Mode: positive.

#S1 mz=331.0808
strong (>30%): 281.0442 [C16H9O5+ (CH6O2 lost)] 313.0696 [C17H13O6+ (H2O lost)]
medium (5-30%): 91.0541 [C7H7+] 98.9840 137.0595 [C8H9O2+] 145.0647 [C10H9O+] 149.0232 [C8H5O3+] 149.0595 [C9H9O2+] 153.0185 [C7H5O4+] 181.0494 [C9H9O4+] 253.0494 [C15H9O4+ (C2H6O3 lost)] 282.0477 314.0730 331.0813 [C17H15O7+ (precursor)]
weak (<5%): 117.0698 151.0385 151.0750 295.0587
Composition C17H15O7+; not identified further. Retention 7.9 min.

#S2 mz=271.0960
strong (>30%): 137.0596 [C8H9O2+] 165.0696 [C13H9+] 183.0802 [C13H11O+ (C3H4O3 lost)] 193.0641 [C14H9O+ (C2H6O3 lost)] 211.0750 [C14H11O2+ (C2H4O2 lost)] 271.0959 [C16H15O4+ (precursor)]
medium (5-30%): 91.0540 [C7H7+] 99.0438 [C5H7O2+] 119.0489 [C8H7O+] 140.0466 [C7H8O3+•] 153.0698 [C12H9+] 155.0701 [C8H11O3+] 155.0853 [C12H11+] 181.0494 [C9H9O4+ (C7H6 lost)] 212.0813 221.0591 [C15H9O2+ (CH6O2 lost)] 239.0695 [C15H11O3+ (CH4O lost)] 243.1004 [C15H15O3+ (CO lost)]
Composition C16H15O4+; not identified further. Likely class: Stilbenes. Possibly formed in the source. Retention 7.9 min.

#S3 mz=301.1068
strong (>30%): 145.0646 [C10H9O+] 153.0180 [C7H5O4+] 181.0649 [C13H9O+] 213.0904 [C14H13O2+ (C3H4O3 lost)] 241.0855 [C15H13O3+ (C2H4O2 lost)] 283.0589 301.1063 [C17H17O5+ (precursor)]
medium (5-30%): 117.0700 [C9H9+] 119.0492 [C8H7O+] 137.0594 [C8H9O2+] 167.0851 [C13H11+] 181.0503 [C9H9O4+] 195.0796 [C14H11O+] 198.0688 209.0603 [C14H9O2+ (C3H8O3 lost)] 237.0541 [C15H9O3+ (C2H8O2 lost)] 255.0185 269.0811 [C16H13O4+ (CH4O lost)]
Composition C17H17O5+; not identified further. Retention 7.9 min.

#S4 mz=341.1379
strong (>30%): 137.0596 [C8H9O2+] 145.0645 [C10H9O+] 161.0596 [C10H9O2+] 181.0494 [C9H9O4+] 187.0752 [C12H11O2+] 291.1013 [C19H15O3+ (CH6O2 lost)]
medium (5-30%): 75.0259 85.0282 [C4H5O2+] 97.0283 [C5H5O2+] 153.0187 [C7H5O4+] 162.0631 189.0910 [C12H13O2+] 199.0751 [C13H11O2+] 217.0856 [C13H13O3+] 231.0807 [C17H11O+] 247.0764 263.1067 [C18H15O2+ (C2H6O3 lost)] 323.1273 [C20H19O4+ (H2O lost)]
Composition C20H21O5+; not identified further. Retention 8.0 min.

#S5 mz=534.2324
strong (>30%): 137.0595 [C8H9O2+] 271.0959 [C16H15O4+]
medium (5-30%): 149.0596 [C9H9O2+] 167.0701 [C9H11O3+] 285.1116 [C17H17O4+] 297.1116 [C18H17O4+]
weak (<5%): 135.0438 138.0628 147.0439 [C9H7O2+] 151.0752 161.0594 179.0702 221.0595 253.0856 265.0855 [C17H13O3+] 272.0996 273.1114 315.1217 [C18H19O5+]
C27H36NO10+; most likely C27H32O10 as [M+NH4]+. No structure assigned. Likely class: Dibenzylbutane lignans. Retention 8.0 min.
Candidates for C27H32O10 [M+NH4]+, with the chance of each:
COc1cc(C(O)C(CO)Oc2ccc(C(O)C(CO)c3ccc(O)c(OC)c3)cc2OC)ccc1O: 0.44
COc1cc(C(O)C(CO)Oc2ccc(C(O)C(CO)Oc3ccccc3OC)cc2OC)ccc1O: 0.06
other: 0.50

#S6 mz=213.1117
strong (>30%): 107.0490 [C7H7O+] 163.0751 [C10H11O2+ (CH6O2 lost)] 167.0700 [C9H11O3+ (C2H6O lost)]
medium (5-30%): 135.0802 [C9H11O+ (C2H6O3 lost)] 168.0734 195.1014 [C11H15O3+ (H2O lost)]
weak (<5%): 79.0542 103.0541 131.0490 180.0779
Composition C11H17O4+; not identified further. Likely class: Phenols. Retention 8.0 min.

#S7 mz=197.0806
strong (>30%): 125.0595 [C7H9O2+ (C3H4O2 lost)] 151.0387 [C8H7O3+ (C2H6O lost)] 153.0543 [C8H9O3+ (C2H4O lost)]
medium (5-30%): 65.0386 [C5H5+] 73.0284 [C3H5O2+] 93.0333 [C6H5O+] 110.0361 [C6H6O2+•] 111.0439 [C6H7O2+ (C4H6O2 lost)] 113.9634 137.0595 [C8H9O2+ (C2H4O2 lost)] 151.0748 [C9H11O2+ (CH2O2 lost)] 179.0338 179.0698 [C10H11O3+ (H2O lost)] 197.0804 [C10H13O4+ (precursor)]
weak (<5%): 95.0854 [C7H11+] 123.0433 [C7H7O2+ (C3H6O2 lost)] 126.0629 179.1056
Composition C10H13O4+; not identified further. Retention 8.1 min.

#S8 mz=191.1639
strong (>30%): 59.0493 [C3H7O+]
medium (5-30%): 57.0701 [C4H9+] 73.0647 [C4H9O+] 101.0596 [C5H9O2+ (C5H14O lost)] 105.9627 145.0652 149.0229 149.9522 150.0261
weak (<5%): 113.9633 117.0697 119.0493 131.0490 174.0549
C10H23O3+; most likely C10H22O3 as [M+H]+. No structure assigned. Retention 8.1 min.
Candidates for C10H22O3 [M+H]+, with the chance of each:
1-(1-butoxypropan-2-yloxy)propan-2-ol, CCCCOCC(C)OCC(C)O: 0.20
2-(2-butoxypropoxy)propan-1-ol, CCCCOC(C)COC(C)CO: 0.04
other: 0.76

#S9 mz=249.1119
strong (>30%): 161.0958 [C11H13O+ (C3H4O3 lost)] 249.1117 [C14H17O4+ (precursor)]
medium (5-30%): 118.0775 [C9H10+•] 129.0696 [C10H9+] 131.0852 [C10H11+] 159.0801 [C11H11O+ (C3H6O3 lost)] 160.1245 162.0989 171.0800 [C12H11O+ (C2H6O3 lost)] 176.1190 187.0750 [C12H11O2+ (C2H6O2 lost)] 189.0904 [C12H13O2+ (C2H4O2 lost)] 204.0786 [C12H12O3+•] 207.0288 231.1006 [C14H15O3+ (H2O lost)]
weak (<5%): 145.0645 [C10H9O+] 157.0647 [C11H9O+ (C3H8O3 lost)] 199.0758 [C13H11O2+ (CH6O2 lost)]
Composition C14H17O4+; not identified further. Retention 8.1 min.

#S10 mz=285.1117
strong (>30%): 153.0181 [C7H5O4+] 177.0544 [C10H9O3+] 253.0849 [C16H13O3+ (CH4O lost)]
medium (5-30%): 62.9995 133.0649 [C9H9O+] 145.0279 [C9H5O2+] 149.0596 [C9H9O2+] 161.0594 [C10H9O2+] 162.0668 195.0648 [C10H11O4+ (C7H6 lost)] 221.0587 [C15H9O2+ (C2H8O2 lost)] 225.0911 [C15H13O2+ (C2H4O2 lost)] 285.1110 [C17H17O4+ (precursor)]
weak (<5%): 69.0334 [C4H5O+] 98.9841 181.0493 [C9H9O4+] 221.0800 [C12H13O4+ (C5H4 lost)] 252.0738
Composition C17H17O4+; not identified further. Retention 8.1 min.

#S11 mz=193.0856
strong (>30%): 105.0697 [C8H9+ (C3H4O3 lost)] 133.0647 [C9H9O+ (C2H4O2 lost)] 161.0595 [C10H9O2+ (CH4O lost)]
medium (5-30%): 59.0493 [C3H7O+] 107.9597 115.0541 [C9H7+ (C2H6O3 lost)] 162.0621 193.0857 [C11H13O3+ (precursor)]
weak (<5%): 134.0679 135.0437 151.9496 153.0546
Composition C11H13O3+; not identified further. Likely class: Phenols. Retention 8.1 min.

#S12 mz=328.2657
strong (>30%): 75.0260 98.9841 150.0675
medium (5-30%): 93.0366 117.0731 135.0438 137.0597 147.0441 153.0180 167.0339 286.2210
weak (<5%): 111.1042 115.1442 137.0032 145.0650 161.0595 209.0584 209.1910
Unassigned. Retention 8.1 min.

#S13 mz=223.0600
strong (>30%): 149.0231 [C8H5O3+ (C3H6O2 lost)] 223.0597 [C11H11O5+ (precursor)]
medium (5-30%): 113.9634 141.9584 177.0544 [C10H9O3+ (CH2O2 lost)]
weak (<5%): 149.0597 150.0267 163.0387 [C9H7O3+ (C2H4O2 lost)] 208.0360
Composition C11H11O5+; not identified further. Retention 8.2 min.

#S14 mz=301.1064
strong (>30%): 167.0701 [C9H11O3+]
medium (5-30%): 91.0543 [C7H7+] 119.0491 [C8H7O+] 149.0597 [C9H9O2+] 168.0739 177.0546 [C10H9O3+] 181.0494 [C9H9O4+] 181.0652 [C13H9O+] 195.0796 [C14H11O+] 198.0671 209.0597 [C14H9O2+ (C3H8O3 lost)] 209.0810 [C11H13O4+ (C6H4O lost)] 213.0908 [C14H13O2+ (C3H4O3 lost)] 223.0753 [C15H11O2+ (C2H6O3 lost)] 226.0629 241.0856 [C15H13O3+ (C2H4O2 lost)] 242.0930 301.1064 [C17H17O5+ (precursor)]
Composition C17H17O5+; not identified further. Retention 8.4 min.

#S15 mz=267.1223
strong (>30%): 249.1116 [C14H17O4+ (H2O lost)]
medium (5-30%): 131.0854 [C10H11+] 159.0802 [C11H11O+] 161.0957 [C11H13O+] 187.0751 [C12H11O2+ (C2H8O3 lost)] 189.0907 [C12H13O2+ (C2H6O3 lost)] 204.0778 219.1012 [C13H15O3+ (CH4O2 lost)] 231.1012 [C14H15O3+ (2 H2O lost)] 250.1150
weak (<5%): 129.0697 143.0854 145.0647 157.0646 [C11H9O+] 171.0802 [C12H11O+ (C2H8O4 lost)] 199.0750 216.0781 221.1169 [C13H17O3+ (CH2O2 lost)]
C14H19O5+; most likely C14H18O5 as [M+H]+. No structure assigned. Retention 8.6 min.

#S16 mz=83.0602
strong (>30%): 83.0603 [C4H7N2+ (precursor)]
medium (5-30%): 55.0545 56.0498 [C3H6N+ (HCN lost)]
C4H7N2+; most likely C4H6N2 as [M+H]+. No structure assigned. Retention 8.7 min.
Candidates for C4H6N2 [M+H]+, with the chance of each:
Fomepizole, Cc1cn[nH]c1: 0.33
4-methylimidazole, Cc1cnc[nH]1: 0.05
N-methylpyrazole, Cn1cccn1: 0.04
5-methyl-1H-pyrazole, Cc1ccn[nH]1: 0.03
1-Methylimidazole, Cn1ccnc1: 0.03
other: 0.52

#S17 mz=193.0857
strong (>30%): 105.0697 [C8H9+ (C3H4O3 lost)] 133.0645 [C9H9O+ (C2H4O2 lost)] 161.0593 [C10H9O2+ (CH4O lost)]
medium (5-30%): 59.0493 [C3H7O+] 107.9598 115.0540 [C9H7+ (C2H6O3 lost)] 133.0285 [C8H5O2+ (C3H8O lost)] 135.1164 147.0438 [C9H7O2+ (C2H6O lost)] 153.0180 175.1484 193.0853 [C11H13O3+ (precursor)]
weak (<5%): 91.0538 109.1006 125.0592 134.0678 175.0746 175.1129
Composition C11H13O3+; not identified further. Likely class: Phenols. Retention 8.7 min.

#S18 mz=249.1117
strong (>30%): 159.0803 [C11H11O+ (C3H6O3 lost)] 161.0959 [C11H13O+ (C3H4O3 lost)] 249.1118 [C14H17O4+ (precursor)]
medium (5-30%): 118.0776 [C9H10+•] 129.0698 [C10H9+] 131.0853 [C10H11+] 157.0647 [C11H9O+ (C3H8O3 lost)] 171.0801 [C12H11O+ (C2H6O3 lost)] 187.0752 [C12H11O2+ (C2H6O2 lost)] 189.0908 [C12H13O2+ (C2H4O2 lost)] 204.0777 [C12H12O3+•] 221.1165 [C13H17O3+ (CO lost)] 231.1014 [C14H15O3+ (H2O lost)]
weak (<5%): 141.0695 [C11H9+] 143.0854 [C11H11+] 160.0838 199.0754 [C13H11O2+ (CH6O2 lost)] 216.0779 [C13H12O3+•]
Composition C14H17O4+; not identified further. Retention 8.7 min.

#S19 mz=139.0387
strong (>30%): 56.9651 65.0387 [C5H5+ (C2H2O3 lost)] 83.0489 [C5H7O+ (C2O2 lost)] 93.0333 [C6H5O+ (CH2O2 lost)] 93.0697 111.0441 [C6H7O2+ (CO lost)] 125.0232 [C6H5O3+ (CH2 lost)] 139.0388
medium (5-30%): 69.0702 79.0541 81.0697 83.0854 95.0490 [C6H7O+ (CO2 lost)] 95.0854 97.0646 98.9613 121.0286 [C7H5O2+ (H2O lost)] 121.1011
Composition C7H7O3+; not identified further. Retention 8.8 min.

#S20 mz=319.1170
strong (>30%): 149.0594 [C9H9O2+] 151.0387 [C8H7O3+] 177.0542 [C10H9O3+]
medium (5-30%): 145.0645 [C10H9O+] 178.0574 213.0907 [C14H13O2+] 241.0849 [C15H13O3+ (C2H6O3 lost)] 273.1113 [C16H17O4+ (CH2O2 lost)]
weak (<5%): 137.0593 [C8H9O2+] 151.0744 152.0420 153.0180 [C7H5O4+] 181.0639 209.0597 269.0804 283.0125
C17H19O6+; most likely C17H18O6 as [M+H]+. No structure assigned. Retention 8.9 min.
Candidates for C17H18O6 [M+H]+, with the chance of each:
COc1cc(C(=O)C(CO)c2ccc(O)c(OC)c2)ccc1O: 0.41
Erone, COc1cc(C(=O)C(CO)Oc2ccccc2OC)ccc1O: 0.18
COc1ccc(C(=O)C(O)Cc2ccc(O)c(OC)c2)c(O)c1: 0.07
COc1ccc(O)c(C(=O)C(CO)c2ccc(OC)c(O)c2)c1: 0.04
other: 0.30

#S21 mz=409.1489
strong (>30%): 153.0179 [C7H5O4+] 227.0542 [C10H11O6+]
medium (5-30%): 123.0441 [C7H7O2+] 127.0387 [C6H7O3+] 137.0596 [C8H9O2+] 149.0596 [C9H9O2+] 155.0698 [C8H11O3+] 161.0593 [C10H9O2+] 167.0699 [C9H11O3+] 181.0489 [C9H9O4+] 183.0649 [C9H11O4+] 203.0703 [C12H11O3+] 219.1013 [C13H15O3+] 285.1110 [C17H17O4+] 327.1215 [C19H19O5+ (CH6O4 lost)]
weak (<5%): 162.0671 171.0280 [C7H7O5+] 325.1044
C20H25O9+; most likely C20H24O9 as [M+H]+. No structure assigned. Retention 9.0 min.

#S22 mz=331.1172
strong (>30%): 137.0595 [C8H9O2+] 151.0752 [C9H11O2+] 161.0594 [C10H9O2+] 225.0905 [C15H13O2+] 227.1061 [C15H15O2+] 253.0853 [C16H13O3+ (C2H6O3 lost)]
medium (5-30%): 91.0542 [C7H7+] 149.0596 [C9H9O2+] 163.0750 [C10H11O2+] 189.0909 [C12H13O2+] 195.0803 [C14H11O+] 221.0596 [C15H9O2+] 254.0907 255.1005 [C16H15O3+ (C2H4O3 lost)] 281.0443 285.1112 [C17H17O4+ (CH2O2 lost)] 313.0698 331.1171 [C18H19O6+ (precursor)]
C18H19O6+; most likely C18H18O6 as [M+H]+. No structure assigned. Retention 9.7 min.
Candidates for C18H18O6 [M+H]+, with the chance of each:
3,4-bis(4-hydroxy-3-methoxyphenyl)oxolan-2-one, COc1cc(C2COC(=O)C2c2ccc(O)c(OC)c2)ccc1O: 0.11
Ficusal, COc1cc(C2Oc3c(OC)cc(C=O)cc3C2CO)ccc1O: 0.07
COc1cc(O)cc(C2Oc3c(OC)cc(C=O)cc3C2CO)c1: 0.05
other: 0.77

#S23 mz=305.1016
strong (>30%): 151.0388 [C8H7O3+]
medium (5-30%): 69.0699 [C5H9+] 91.0542 [C7H7+] 111.1168 123.0443 [C7H7O2+] 137.0599 [C8H9O2+] 181.0495 [C9H9O4+] 187.0398 209.0815 [C11H13O4+ (C5H4O2 lost)] 212.2382 237.0752 [C12H13O5+ (C4H4O lost)] 286.2198
weak (<5%): 75.0260 95.0128 [C5H3O2+] 152.0424 187.0752 213.2405 287.2222
C16H17O6+; most likely C16H16O6 as [M+H]+. No structure assigned. Retention 9.9 min.

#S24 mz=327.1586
strong (>30%): 75.0260 98.9841 107.0489 [C7H7O+] 131.0489 [C9H7O+] 137.0596 [C8H9O2+] 163.0751 [C10H11O2+]
medium (5-30%): 121.0646 [C8H9O+] 133.0649 [C9H9O+] 145.0646 [C10H9O+] 147.0795 [C10H11O+] 149.0599 [C9H9O2+] 151.0387 [C8H7O3+] 177.0910 [C11H13O2+] 207.1014 [C12H15O3+] 235.0600 277.0850 291.1966 309.0381
Composition C20H23O4+; not identified further. Retention 9.9 min.

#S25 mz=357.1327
strong (>30%): 75.0259 137.0595 [C8H9O2+] 161.0960 [C11H13O+] 165.0544 [C9H9O3+] 247.0748 [C17H11O2+] 261.0905 [C18H13O2+ (C2H8O4 lost)] 277.0853 [C18H13O3+ (C2H8O3 lost)] 289.0852 [C19H13O3+ (CH8O3 lost)] 307.0955 [C19H15O4+ (CH6O2 lost)]
medium (5-30%): 161.0595 [C10H9O2+] 177.0548 [C10H9O3+] 177.0911 [C11H13O2+] 219.0806 [C16H11O+] 249.1841 275.0696 [C18H11O3+ (C2H10O3 lost)] 279.1007 [C18H15O3+ (C2H6O3 lost)] 306.0886 [C19H14O4+•] 321.1111 [C20H17O4+ (2 H2O lost)]
Composition C20H21O6+; not identified further. Retention 9.9 min.

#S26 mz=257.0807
strong (>30%): 137.0232 [C7H5O3+] 147.0439 [C9H7O2+] 257.0802 [C15H13O4+ (precursor)]
medium (5-30%): 105.0334 163.0749 211.0754 [C14H11O2+ (CH2O2 lost)] 239.0695 [C15H11O3+ (H2O lost)]
weak (<5%): 67.0541 81.0694 95.0853 119.0484 [C8H7O+] 123.0437 138.0258 148.0470 163.0381 [C9H7O3+ (C6H6O lost)] 164.0790 175.1477 242.0565
C15H12O4, [M+H]+: isoliquiritigenin or an isomer (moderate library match). O=C(C=Cc1ccc(O)cc1)c1ccc(O)cc1O Could also be Liquiritigenin (O=C1CC(c2ccc(O)cc2)Oc2cc(O)ccc21). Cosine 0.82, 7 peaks. Retention 10.0 min.

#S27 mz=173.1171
strong (>30%): 67.0542 [C5H7+] 109.1010 [C8H13+ (CH2O2 + H2O lost)]
medium (5-30%): 81.0695 [C6H9+ (C3H8O3 lost)] 95.0856 [C7H11+ (C2H6O3 lost)] 110.1044 119.0854 [C9H11+ (3 H2O lost)] 132.0034 137.0957 [C9H13O+ (2 H2O lost)] 155.1063 [C9H15O2+ (H2O lost)] 156.0442
weak (<5%): 59.0492 83.0488 83.0851 93.0698 104.0084 111.0440 130.1586 145.0653
Composition C9H17O3+; not identified further. Retention 10.0 min.

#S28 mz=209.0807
strong (>30%): 121.0646 [C8H9O+ (C3H4O3 lost)] 145.0282 [C9H5O2+ (C2H8O2 lost)] 149.0595 [C9H9O2+ (C2H4O2 lost)] 177.0544 [C10H9O3+ (CH4O lost)] 191.0699 [C11H11O3+ (H2O lost)] 209.0806 [C11H13O4+ (precursor)]
medium (5-30%): 55.0181 [C3H3O+] 69.0335 84.9596 91.0542 [C7H7+] 93.0698 [C7H9+] 103.0541 [C8H7+] 107.0492 [C7H7O+] 117.0334 [C8H5O+ (C3H8O3 lost)] 131.0490 [C9H7O+ (C2H6O3 lost)] 153.0545 [C8H9O3+ (C3H4O lost)] 163.0750 181.0857
[M+H]+ of C11H12O4. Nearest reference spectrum Sinapaldehyde, C(=CC=O)c1cc(OC)c(O)c(OC)c1; the fit is partial, so an isomer is as likely. Retention 10.0 min.

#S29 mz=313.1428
strong (>30%): 91.0541 [C7H7+] 149.0231 [C8H5O3+]
medium (5-30%): 145.0647 [C10H9O+] 153.0180 [C7H5O4+]
weak (<5%): 67.0540 95.0852 109.1009
[M+H]+ of C19H20O4: Benzyl butyl phthalate, CCCCOC(=O)c1ccccc1C(=O)OCc1ccccc1, or an isomer much like it. Retention 10.0 min.
Candidates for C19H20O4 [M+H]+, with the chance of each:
Benzyl butyl phthalate, CCCCOC(=O)c1ccccc1C(=O)OCc1ccccc1: 0.45
other: 0.55

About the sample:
Organisms in the study include: Aspergillaceae sp., Meruliaceae sp.
Acquired on: Q Exactive Plus
Extract: 50/50 methanol/water
Material: unwetted wood shavings
Data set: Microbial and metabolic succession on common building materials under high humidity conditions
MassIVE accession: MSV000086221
